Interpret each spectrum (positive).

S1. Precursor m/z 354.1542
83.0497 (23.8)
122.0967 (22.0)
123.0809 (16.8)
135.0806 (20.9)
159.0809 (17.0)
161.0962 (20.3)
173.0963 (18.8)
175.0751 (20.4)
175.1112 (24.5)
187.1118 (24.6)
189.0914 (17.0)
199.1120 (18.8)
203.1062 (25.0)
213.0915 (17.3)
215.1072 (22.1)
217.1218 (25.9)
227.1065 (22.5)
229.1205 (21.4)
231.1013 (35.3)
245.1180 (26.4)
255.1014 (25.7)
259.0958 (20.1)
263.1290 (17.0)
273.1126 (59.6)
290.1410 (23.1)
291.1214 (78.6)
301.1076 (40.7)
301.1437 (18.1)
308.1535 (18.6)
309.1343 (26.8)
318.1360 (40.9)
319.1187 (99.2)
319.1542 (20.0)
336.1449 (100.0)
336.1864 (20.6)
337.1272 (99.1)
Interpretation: Composition C17H24NO7+; not identified further. It comes off at 3.8 min.
Peak formulas, by exact mass: 83.0497: C5H7O+; 123.0809: C8H11O+; 135.0806: C9H11O+; 159.0809: C11H11O+ (C6H13NO6 lost); 161.0962: C11H13O+ (C6H11NO6 lost); 173.0963: C12H13O+ (C5H11NO6 lost); 175.0751: C11H11O2+ (C6H13NO5 lost); 175.1112: C12H15O+ (C5H9NO6 lost); 187.1118: C13H15O+ (C4H9NO6 lost); 189.0914: C12H13O2+ (C5H11NO5 lost); 199.1120: C14H15O+ (C3H9NO6 lost); 203.1062: C13H15O2+ (C4H9NO5 lost); 213.0915: C14H13O2+ (C3H11NO5 lost); 215.1072: C14H15O2+ (C3H9NO5 lost); 217.1218: C14H17O2+ (C3H7NO5 lost); 227.1065: C15H15O2+ (C2H9NO5 lost); 231.1013: C14H15O3+ (C3H9NO4 lost); 245.1180: C15H17O3+ (C2H7NO4 lost); 255.1014: C16H15O3+ (CH9NO4 lost); 263.1290: C15H19O4+ (C2H5NO3 lost); 273.1126: C16H17O4+ (CH7NO3 lost); 301.1076: C17H17O5+ (2 H2O + NH3 lost); 309.1343: C16H21O6+ (CH3NO lost); 319.1187: C17H19O6+ (H2O + NH3 lost); 336.1449: C17H22NO6+ (H2O lost)

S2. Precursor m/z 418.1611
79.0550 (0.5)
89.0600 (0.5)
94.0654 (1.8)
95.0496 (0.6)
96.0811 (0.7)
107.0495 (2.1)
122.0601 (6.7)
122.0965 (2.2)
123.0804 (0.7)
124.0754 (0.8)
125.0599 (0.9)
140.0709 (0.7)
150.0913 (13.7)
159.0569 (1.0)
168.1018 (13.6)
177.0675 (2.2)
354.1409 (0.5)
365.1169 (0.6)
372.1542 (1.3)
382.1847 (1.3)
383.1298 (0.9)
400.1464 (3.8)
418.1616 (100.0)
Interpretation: C19H29ClNO7+; most likely C19H28ClNO7 as [M+H]+. No structure assigned. It comes off at 3.8 min.
Structure candidates for C19H28ClNO7 [M+H]+, most likely first: Deactyldoronine, CC1CC(O)(C(C)Cl)C(=O)OC2CCN(C)CC=C(COC(=O)C1(C)O)C2=O, p=30%; CC1C(C)C(O)(CCl)C(=O)OC2CCN(C)CC=C(COC(=O)C1(C)O)C2=O (in silico), p=4%; none of these, p=66%
Peak formulas, by exact mass: 94.0654: C6H8N+; 95.0496: C6H7O+; 96.0811: C6H10N+; 107.0495: C7H7O+; 122.0601: C7H8NO+; 122.0965: C8H12N+; 123.0804: C8H11O+; 124.0754: C7H10NO+; 125.0599: C7H9O2+; 140.0709: C7H10NO2+; 150.0913: C9H12NO+; 159.0569: C8H12ClO+; 168.1018: C9H14NO2+; 177.0675: C8H14ClO2+; 418.1616: C19H29ClNO7+ (precursor)

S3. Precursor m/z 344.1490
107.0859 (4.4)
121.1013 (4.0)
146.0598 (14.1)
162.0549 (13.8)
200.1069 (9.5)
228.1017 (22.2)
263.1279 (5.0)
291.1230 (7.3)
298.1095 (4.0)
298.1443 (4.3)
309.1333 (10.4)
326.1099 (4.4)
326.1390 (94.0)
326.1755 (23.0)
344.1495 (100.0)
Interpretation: Best ion formula, uncertain: C19H22NO5+. It comes off at 3.8 min.
Peak formulas, by exact mass: 107.0859: C8H11+; 121.1013: C9H13+; 146.0598: C9H8NO+ (C10H14O4 lost); 162.0549: C9H8NO2+ (C10H14O3 lost); 200.1069: C13H14NO+ (C6H8O4 lost); 228.1017: C14H14NO2+ (C5H8O3 lost); 263.1279: C15H19O4+ (C4H3NO lost); 291.1230: C16H19O5+ (C3H3N lost); 298.1443: C18H20NO3+ (CH2O2 lost); 326.1390: C19H20NO4+ (H2O lost); 344.1495: C19H22NO5+ (precursor)

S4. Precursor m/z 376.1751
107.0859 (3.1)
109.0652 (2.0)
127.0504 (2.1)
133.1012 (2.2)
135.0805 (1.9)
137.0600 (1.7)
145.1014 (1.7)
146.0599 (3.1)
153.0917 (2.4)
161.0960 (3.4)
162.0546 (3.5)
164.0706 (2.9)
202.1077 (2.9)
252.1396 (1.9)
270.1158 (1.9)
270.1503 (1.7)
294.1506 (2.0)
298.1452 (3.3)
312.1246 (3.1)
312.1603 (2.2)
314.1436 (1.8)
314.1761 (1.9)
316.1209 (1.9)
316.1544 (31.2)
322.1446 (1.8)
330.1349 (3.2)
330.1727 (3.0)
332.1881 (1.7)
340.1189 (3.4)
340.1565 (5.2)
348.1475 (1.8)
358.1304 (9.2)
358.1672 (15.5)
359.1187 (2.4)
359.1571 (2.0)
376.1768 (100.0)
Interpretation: Composition C20H26NO6+; not identified further. It comes off at 3.8 min.
Peak formulas, by exact mass: 107.0859: C8H11+; 109.0652: C7H9O+; 133.1012: C10H13+; 135.0805: C9H11O+; 137.0600: C8H9O2+; 145.1014: C11H13+; 146.0599: C9H8NO+; 153.0917: C9H13O2+; 161.0960: C11H13O+; 162.0546: C9H8NO2+; 164.0706: C9H10NO2+; 202.1077: C9H16NO4+ (C11H10O2 lost); 252.1396: C17H18NO+ (C3H8O5 lost); 270.1503: C17H20NO2+ (C3H6O4 lost); 298.1452: C18H20NO3+ (C2H6O3 lost); 312.1603: C19H22NO3+ (CH2O2 + H2O lost); 314.1761: C19H24NO3+ (CH2O3 lost); 316.1544: C18H22NO4+ (C2H4O2 lost); 322.1446: C20H20NO3+ (3 H2O lost); 330.1349: C18H20NO5+ (C2H6O lost); 376.1768: C20H26NO6+ (precursor)

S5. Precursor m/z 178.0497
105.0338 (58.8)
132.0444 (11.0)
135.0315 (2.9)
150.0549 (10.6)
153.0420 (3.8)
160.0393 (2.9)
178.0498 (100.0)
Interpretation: Composition C9H8NO3+; not identified further. It comes off at 3.8 min.
Peak formulas, by exact mass: 105.0338: C7H5O+ (C2H3NO2 lost); 132.0444: C8H6NO+ (CH2O2 lost); 150.0549: C8H8NO2+ (CO lost); 160.0393: C9H6NO2+ (H2O lost); 178.0498: C9H8NO3+ (precursor)

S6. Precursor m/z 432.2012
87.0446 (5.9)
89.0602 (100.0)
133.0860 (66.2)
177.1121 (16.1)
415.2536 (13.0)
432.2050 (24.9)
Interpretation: Formula only (level 4): ion C23H30NO7+; adduct uncertain. It comes off at 3.9 min.
Peak formulas, by exact mass: 87.0446: C4H7O2+; 89.0602: C4H9O2+; 133.0860: C6H13O3+; 177.1121: C8H17O4+; 432.2050: C23H30NO7+ (precursor)

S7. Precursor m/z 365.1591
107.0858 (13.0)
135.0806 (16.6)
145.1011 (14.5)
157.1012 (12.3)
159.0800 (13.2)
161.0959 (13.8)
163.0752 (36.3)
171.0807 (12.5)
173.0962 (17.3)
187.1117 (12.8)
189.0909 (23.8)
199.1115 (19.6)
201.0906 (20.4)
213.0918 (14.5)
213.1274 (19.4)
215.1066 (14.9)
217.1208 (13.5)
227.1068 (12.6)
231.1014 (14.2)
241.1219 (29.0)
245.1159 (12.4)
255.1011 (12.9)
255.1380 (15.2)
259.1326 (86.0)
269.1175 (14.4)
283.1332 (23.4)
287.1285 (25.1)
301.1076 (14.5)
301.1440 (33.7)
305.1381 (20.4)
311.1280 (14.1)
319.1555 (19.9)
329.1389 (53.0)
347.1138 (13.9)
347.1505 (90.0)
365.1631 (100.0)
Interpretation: C19H25O7+; most likely C19H24O7 as [M+H]+. No structure assigned. It comes off at 3.9 min.
Peak formulas, by exact mass: 107.0858: C8H11+; 135.0806: C9H11O+; 145.1011: C11H13+; 157.1012: C12H13+; 159.0800: C11H11O+; 161.0959: C11H13O+; 163.0752: C10H11O2+; 171.0807: C12H11O+ (C7H14O6 lost); 173.0962: C12H13O+ (C7H12O6 lost); 187.1117: C13H15O+ (C6H10O6 lost); 189.0909: C12H13O2+ (C7H12O5 lost); 199.1115: C14H15O+ (C5H10O6 lost); 201.0906: C13H13O2+ (C6H12O5 lost); 213.0918: C14H13O2+ (C5H12O5 lost); 213.1274: C15H17O+ (C4H8O6 lost); 215.1066: C14H15O2+ (C5H10O5 lost); 227.1068: C15H15O2+ (C4H10O5 lost); 231.1014: C14H15O3+ (C5H10O4 lost); 241.1219: C16H17O2+ (C3H8O5 lost); 255.1011: C16H15O3+ (C3H10O4 lost); 255.1380: C17H19O2+ (C2H6O5 lost); 259.1326: C16H19O3+ (C3H6O4 lost); 269.1175: C17H17O3+ (C2H8O4 lost); 283.1332: C18H19O3+ (CH6O4 lost); 287.1285: C17H19O4+ (C2H6O3 lost); 301.1076: C17H17O5+ (C2H8O2 lost); 301.1440: C18H21O4+ (CH2O2 + H2O lost); 305.1381: C17H21O5+ (C2H4O2 lost); 311.1280: C19H19O4+ (3 H2O lost); 319.1555: C18H23O5+ (CH2O2 lost); 329.1389: C19H21O5+ (2 H2O lost); 347.1505: C19H23O6+ (H2O lost); 365.1631: C19H25O7+ (precursor)

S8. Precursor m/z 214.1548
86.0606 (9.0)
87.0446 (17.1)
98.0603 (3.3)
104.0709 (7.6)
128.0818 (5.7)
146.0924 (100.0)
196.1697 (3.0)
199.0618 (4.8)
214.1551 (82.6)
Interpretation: C10H20N3O2+; most likely C10H19N3O2 as [M+H]+. No structure assigned. It comes off at 3.9 min.
Structure candidates for C10H19N3O2 [M+H]+, most likely first: CC(C)=CCNC(N)=NCCCC(=O)O, p=21%; N-(3-carboxypropyl)-N-(3-methyl-2-butenyl) guanidine, CC(C)=CCN(CCCC(=O)O)C(=N)N, p=10%; CC(C)=CCOC(=O)CCCN=C(N)N (in silico), p=6%; none of these, p=63%
Peak formulas, by exact mass: 86.0606: C4H8NO+ (C6H12N2O lost); 87.0446: C4H7O2+ (C6H13N3 lost); 104.0709: C4H10NO2+ (C6H10N2 lost); 128.0818: C5H10N3O+ (C5H10O lost); 146.0924: C5H12N3O2+ (C5H8 lost); 214.1551: C10H20N3O2+ (precursor)

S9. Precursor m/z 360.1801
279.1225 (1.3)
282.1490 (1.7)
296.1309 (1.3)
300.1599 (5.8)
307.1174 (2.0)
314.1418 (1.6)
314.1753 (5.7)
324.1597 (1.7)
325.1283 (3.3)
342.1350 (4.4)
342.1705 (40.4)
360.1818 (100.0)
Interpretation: Composition C20H26NO5+; not identified further. It comes off at 4.1 min.
Peak formulas, by exact mass: 282.1490: C18H20NO2+ (C2H6O3 lost); 300.1599: C18H22NO3+ (C2H4O2 lost); 314.1753: C19H24NO3+ (CH2O2 lost); 324.1597: C20H22NO3+ (2 H2O lost); 342.1705: C20H24NO4+ (H2O lost); 360.1818: C20H26NO5+ (precursor)

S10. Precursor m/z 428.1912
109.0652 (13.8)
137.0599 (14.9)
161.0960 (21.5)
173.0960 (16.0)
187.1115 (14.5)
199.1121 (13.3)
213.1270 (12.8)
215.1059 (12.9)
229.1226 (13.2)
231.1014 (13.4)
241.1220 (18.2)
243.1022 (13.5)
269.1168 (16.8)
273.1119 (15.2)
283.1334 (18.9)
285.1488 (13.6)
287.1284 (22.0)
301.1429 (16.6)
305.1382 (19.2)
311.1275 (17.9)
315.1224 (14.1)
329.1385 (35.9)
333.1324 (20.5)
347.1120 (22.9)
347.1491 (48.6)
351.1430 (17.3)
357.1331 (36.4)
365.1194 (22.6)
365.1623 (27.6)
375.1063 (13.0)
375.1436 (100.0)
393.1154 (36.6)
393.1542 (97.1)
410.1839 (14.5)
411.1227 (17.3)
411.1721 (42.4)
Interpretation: C20H30NO9+; most likely C20H26O9 as [M+NH4]+. No structure assigned. It comes off at 4.2 min.
Peak formulas, by exact mass: 109.0652: C7H9O+; 137.0599: C8H9O2+; 161.0960: C11H13O+; 173.0960: C12H13O+; 187.1115: C13H15O+; 199.1121: C14H15O+; 213.1270: C15H17O+; 229.1226: C15H17O2+ (C5H13NO7 lost); 231.1014: C14H15O3+ (C6H15NO6 lost); 269.1168: C17H17O3+ (C3H13NO6 lost); 283.1334: C18H19O3+ (C2H11NO6 lost); 285.1488: C18H21O3+ (C2H9NO6 lost); 287.1284: C17H19O4+ (C3H11NO5 lost); 305.1382: C17H21O5+ (C3H9NO4 lost); 311.1275: C19H19O4+ (CH11NO5 lost); 315.1224: C18H19O5+ (C2H11NO4 lost); 329.1385: C19H21O5+ (CH9NO4 lost); 347.1491: C19H23O6+ (CH7NO3 lost); 357.1331: C20H21O6+ (H9NO3 lost); 375.1436: C20H23O7+ (2 H2O + NH3 lost); 393.1542: C20H25O8+ (H2O + NH3 lost)

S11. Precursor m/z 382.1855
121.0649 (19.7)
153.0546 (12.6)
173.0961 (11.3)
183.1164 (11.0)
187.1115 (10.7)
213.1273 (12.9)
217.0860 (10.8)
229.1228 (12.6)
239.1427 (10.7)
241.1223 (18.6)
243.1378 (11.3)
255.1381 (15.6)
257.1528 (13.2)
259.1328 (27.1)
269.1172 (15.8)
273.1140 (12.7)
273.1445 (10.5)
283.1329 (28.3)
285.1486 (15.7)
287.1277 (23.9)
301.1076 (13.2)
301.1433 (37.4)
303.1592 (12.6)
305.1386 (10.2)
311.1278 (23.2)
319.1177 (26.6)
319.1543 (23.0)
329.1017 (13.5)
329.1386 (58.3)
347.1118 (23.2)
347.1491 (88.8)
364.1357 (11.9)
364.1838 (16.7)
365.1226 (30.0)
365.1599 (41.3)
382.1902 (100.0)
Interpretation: No confident match or formula. It comes off at 4.4 min.

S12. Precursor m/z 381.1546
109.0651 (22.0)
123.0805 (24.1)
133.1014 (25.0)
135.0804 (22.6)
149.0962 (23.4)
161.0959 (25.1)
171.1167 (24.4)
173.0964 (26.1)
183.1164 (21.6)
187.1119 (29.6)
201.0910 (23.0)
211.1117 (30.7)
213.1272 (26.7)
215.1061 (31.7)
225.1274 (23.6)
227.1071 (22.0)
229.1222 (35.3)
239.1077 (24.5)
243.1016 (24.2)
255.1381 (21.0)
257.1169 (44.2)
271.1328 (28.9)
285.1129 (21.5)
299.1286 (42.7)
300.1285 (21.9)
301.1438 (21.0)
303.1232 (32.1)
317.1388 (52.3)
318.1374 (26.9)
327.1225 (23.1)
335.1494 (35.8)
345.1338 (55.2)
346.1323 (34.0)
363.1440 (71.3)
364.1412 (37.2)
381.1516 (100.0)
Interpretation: Unassigned. It comes off at 4.4 min.

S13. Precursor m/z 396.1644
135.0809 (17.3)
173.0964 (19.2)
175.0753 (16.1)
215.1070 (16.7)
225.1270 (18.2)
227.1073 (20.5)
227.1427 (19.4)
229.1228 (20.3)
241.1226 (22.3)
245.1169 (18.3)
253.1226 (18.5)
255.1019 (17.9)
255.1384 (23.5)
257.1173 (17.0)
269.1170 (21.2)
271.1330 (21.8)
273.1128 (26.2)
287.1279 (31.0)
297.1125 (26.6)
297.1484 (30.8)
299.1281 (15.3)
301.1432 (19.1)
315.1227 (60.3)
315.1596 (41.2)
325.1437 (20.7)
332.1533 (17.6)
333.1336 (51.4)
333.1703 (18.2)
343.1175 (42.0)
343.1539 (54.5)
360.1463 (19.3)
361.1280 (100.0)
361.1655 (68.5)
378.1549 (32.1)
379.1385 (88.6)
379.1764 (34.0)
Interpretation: Composition C19H26NO8+; not identified further. It comes off at 4.5 min.
Peak formulas, by exact mass: 135.0809: C9H11O+; 173.0964: C12H13O+; 175.0753: C11H11O2+; 215.1070: C14H15O2+ (C5H11NO6 lost); 225.1270: C16H17O+ (C3H9NO7 lost); 227.1073: C15H15O2+ (C4H11NO6 lost); 227.1427: C16H19O+ (C3H7NO7 lost); 229.1228: C15H17O2+ (C4H9NO6 lost); 241.1226: C16H17O2+ (C3H9NO6 lost); 245.1169: C15H17O3+ (C4H9NO5 lost); 253.1226: C17H17O2+ (C2H9NO6 lost); 255.1019: C16H15O3+ (C3H11NO5 lost); 255.1384: C17H19O2+ (C2H7NO6 lost); 257.1173: C16H17O3+ (C3H9NO5 lost); 269.1170: C17H17O3+ (C2H9NO5 lost); 271.1330: C17H19O3+ (C2H7NO5 lost); 273.1128: C16H17O4+ (C3H9NO4 lost); 287.1279: C17H19O4+ (C2H7NO4 lost); 297.1125: C18H17O4+ (CH9NO4 lost); 299.1281: C18H19O4+ (CH7NO4 lost); 301.1432: C18H21O4+ (CH5NO4 lost); 315.1227: C18H19O5+ (CH7NO3 lost); 333.1336: C18H21O6+ (CH5NO2 lost); 343.1175: C19H19O6+ (2 H2O + NH3 lost); 361.1280: C19H21O7+ (H2O + NH3 lost); 378.1549: C19H24NO7+ (H2O lost); 379.1385: C19H23O8+ (NH3 lost)

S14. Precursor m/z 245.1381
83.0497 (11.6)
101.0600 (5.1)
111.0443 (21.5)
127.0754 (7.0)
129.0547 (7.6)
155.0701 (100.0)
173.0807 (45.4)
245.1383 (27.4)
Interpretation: Composition C12H21O5+; not identified further. It comes off at 4.5 min.
Peak formulas, by exact mass: 83.0497: C5H7O+ (C7H14O4 lost); 101.0600: C5H9O2+ (C7H12O3 lost); 111.0443: C6H7O2+ (C6H14O3 lost); 127.0754: C7H11O2+ (C5H10O3 lost); 129.0547: C6H9O3+ (C6H12O2 lost); 155.0701: C8H11O3+ (C4H10O2 lost); 173.0807: C8H13O4+ (C4H8O lost); 245.1383: C12H21O5+ (precursor)

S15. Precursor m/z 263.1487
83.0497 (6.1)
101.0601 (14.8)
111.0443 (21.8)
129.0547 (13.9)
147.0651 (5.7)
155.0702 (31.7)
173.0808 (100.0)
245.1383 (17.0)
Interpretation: C12H23O6+; most likely C12H22O6 as [M+H]+. No structure assigned. Likely class: Fatty Acyls. It comes off at 4.5 min.
Peak formulas, by exact mass: 83.0497: C5H7O+ (C7H16O5 lost); 101.0601: C5H9O2+ (C7H14O4 lost); 111.0443: C6H7O2+ (C6H16O4 lost); 129.0547: C6H9O3+ (C6H14O3 lost); 147.0651: C6H11O4+ (C6H12O2 lost); 173.0808: C8H13O4+ (C4H10O2 lost); 245.1383: C12H21O5+ (H2O lost)

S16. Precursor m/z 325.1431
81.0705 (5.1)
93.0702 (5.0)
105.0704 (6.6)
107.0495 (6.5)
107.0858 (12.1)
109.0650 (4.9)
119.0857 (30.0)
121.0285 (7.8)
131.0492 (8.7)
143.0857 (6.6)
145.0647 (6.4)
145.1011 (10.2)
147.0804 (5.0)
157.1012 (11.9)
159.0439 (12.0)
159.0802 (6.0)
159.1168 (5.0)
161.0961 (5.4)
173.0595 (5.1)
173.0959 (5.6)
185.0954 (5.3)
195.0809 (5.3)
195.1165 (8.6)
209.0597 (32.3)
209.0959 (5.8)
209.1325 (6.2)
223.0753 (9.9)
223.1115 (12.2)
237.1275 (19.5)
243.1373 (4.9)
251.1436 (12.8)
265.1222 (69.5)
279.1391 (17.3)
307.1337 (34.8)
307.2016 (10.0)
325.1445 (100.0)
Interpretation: Composition C20H21O4+; not identified further. It comes off at 4.5 min.
Peak formulas, by exact mass: 81.0705: C6H9+; 93.0702: C7H9+; 105.0704: C8H9+; 107.0495: C7H7O+; 107.0858: C8H11+; 109.0650: C7H9O+; 119.0857: C9H11+; 121.0285: C7H5O2+; 131.0492: C9H7O+ (C11H14O3 lost); 143.0857: C11H11+ (C9H10O4 lost); 145.0647: C10H9O+ (C10H12O3 lost); 145.1011: C11H13+ (C9H8O4 lost); 147.0804: C10H11O+ (C10H10O3 lost); 157.1012: C12H13+ (C8H8O4 lost); 159.0439: C10H7O2+ (C10H14O2 lost); 159.0802: C11H11O+ (C9H10O3 lost); 159.1168: C12H15+ (C8H6O4 lost); 161.0961: C11H13O+ (C9H8O3 lost); 173.0595: C11H9O2+ (C9H12O2 lost); 173.0959: C12H13O+ (C8H8O3 lost); 195.0809: C14H11O+ (C6H10O3 lost); 195.1165: C15H15+ (C5H6O4 lost); 209.0597: C14H9O2+ (C6H12O2 lost); 209.0959: C15H13O+ (C5H8O3 lost); 209.1325: C16H17+ (C4H4O4 lost); 223.0753: C15H11O2+ (C5H10O2 lost); 223.1115: C16H15O+ (C4H6O3 lost); 237.1275: C17H17O+ (C3H4O3 lost); 251.1436: C18H19O+ (C2H2O3 lost); 265.1222: C18H17O2+ (C2H4O2 lost); 279.1391: C19H19O2+ (CH2O2 lost); 307.1337: C20H19O3+ (H2O lost); 325.1445: C20H21O4+ (precursor)

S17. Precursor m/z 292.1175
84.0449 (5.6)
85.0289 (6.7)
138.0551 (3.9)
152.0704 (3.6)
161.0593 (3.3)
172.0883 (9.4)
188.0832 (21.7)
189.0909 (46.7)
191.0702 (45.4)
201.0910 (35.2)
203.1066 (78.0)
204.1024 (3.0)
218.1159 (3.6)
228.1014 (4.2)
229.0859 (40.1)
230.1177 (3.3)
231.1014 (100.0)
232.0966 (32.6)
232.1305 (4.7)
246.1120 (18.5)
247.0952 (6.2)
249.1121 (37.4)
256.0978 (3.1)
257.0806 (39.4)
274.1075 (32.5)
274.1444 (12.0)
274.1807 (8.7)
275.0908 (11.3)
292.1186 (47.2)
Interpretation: Composition C15H18NO5+; not identified further. It comes off at 4.6 min.
Peak formulas, by exact mass: 84.0449: C4H6NO+; 85.0289: C4H5O2+; 188.0832: C12H12O2+•; 189.0909: C12H13O2+ (C3H5NO3 lost); 191.0702: C11H11O3+ (C4H7NO2 lost); 201.0910: C13H13O2+ (C2H5NO3 lost); 203.1066: C13H15O2+ (C2H3NO3 lost); 228.1014: C14H14NO2+ (CH2O2 + H2O lost); 229.0859: C14H13O3+ (CH5NO2 lost); 231.1014: C14H15O3+ (CH3NO2 lost); 232.0966: C13H14NO3+ (C2H4O2 lost); 246.1120: C14H16NO3+ (CH2O2 lost); 249.1121: C14H17O4+ (HNCO lost); 257.0806: C15H13O4+ (H2O + NH3 lost); 274.1075: C15H16NO4+ (H2O lost); 292.1186: C15H18NO5+ (precursor)

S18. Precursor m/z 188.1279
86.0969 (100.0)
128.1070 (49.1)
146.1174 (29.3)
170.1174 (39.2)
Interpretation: C9H18NO3+; most likely C9H17NO3 as [M+H]+. No structure assigned. It comes off at 4.6 min.
Peak formulas, by exact mass: 86.0969: C5H12N+ (C4H6O3 lost); 128.1070: C7H14NO+ (C2H4O2 lost); 146.1174: C7H16NO2+ (C2H2O lost); 170.1174: C9H16NO2+ (H2O lost)

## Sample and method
Source given for the study: environmental samples
Instrument: Q Exactive
Preparation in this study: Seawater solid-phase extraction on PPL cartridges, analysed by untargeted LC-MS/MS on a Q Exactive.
Extract: PPL solid-phase extraction
Material: coastal sea water DOM
Dataset: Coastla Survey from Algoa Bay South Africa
